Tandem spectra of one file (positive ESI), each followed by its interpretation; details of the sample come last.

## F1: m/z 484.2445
[166.0865,0.03];[180.1021,0.08] C10H14NO2+;[194.0818,0.08] C10H12NO3+;[202.0844,0.04]
[299.1393,0.02];[345.1446,0.16] C18H21N2O5+;[346.1486,0.04];[359.1602,1.00] C19H23N2O5+
[360.1640,0.23];[452.2518,0.04];[484.2449,0.03] C26H34N3O6+ precursor
The ion is C26H34N3O6+. (p = 0.91). RT = 228 s

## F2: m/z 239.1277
[57.0340,0.05] C3H5O+;[59.0496,0.90] C3H7O+;[60.0529,0.03];[105.0336,1.00] C7H5O+
[106.0370,0.08];[117.0912,0.04] C6H13O2+;[123.0443,0.03];[163.0754,0.97] C10H11O2+
[164.0788,0.11]
Ion C13H19O4+, likely [M+H]+ of C13H18O4; structure open. Class: Benzene and substituted derivatives. (p = 0.99). RT = 235 s.
Candidates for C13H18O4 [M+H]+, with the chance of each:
- 1-(1-hydroxypropan-2-yloxy)propan-2-yl benzoate, CC(CO)OCC(C)OC(=O)c1ccccc1, p=5%
- 3-(3-hydroxypropoxy)propyl benzoate, O=C(OCCCOCCCO)c1ccccc1, p=4%
- 1-(2-hydroxypropoxy)propan-2-yl benzoate, CC(O)COCC(C)OC(=O)c1ccccc1, p=3%
- other, p=88%

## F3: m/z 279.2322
[67.0545,0.76] C5H7+;[69.0702,0.11] C5H9+;[79.0544,0.18] C6H7+;[81.0700,1.00] C6H9+
[90.9768,0.09];[91.8871,0.13];[91.8896,0.16];[93.0699,0.21] C7H9+
[95.0855,0.90] C7H11+;[96.0889,0.12];[97.0648,0.21] C6H9O+;[105.0698,0.16] C8H9+
[107.0855,0.17] C8H11+;[109.0650,0.11] C7H9O+;[109.1013,0.55] C8H13+;[119.0856,0.16] C9H11+
[121.1014,0.18] C9H13+;[123.0806,0.15] C8H11O+;[123.1169,0.25] C9H15+;[125.0966,0.14] C8H13O+
[133.1014,0.13] C10H13+;[135.1171,0.27] C10H15+;[137.1329,0.26] C10H17+;[145.1015,0.10] C11H13+
[147.1172,0.14] C11H15+;[149.0235,0.23];[149.0961,0.15] C10H13O+;[149.1322,0.10] C11H17+
[151.1120,0.13] C10H15O+;[187.1482,0.11];[195.1380,0.09] C12H19O2+;[201.0468,0.12]
[218.2637,0.10];[219.0570,0.34];[261.1862,0.09];[279.2317,0.30] C18H31O2+ precursor
The ion is C18H31O2+. (p = 1.00). RT = 257 s
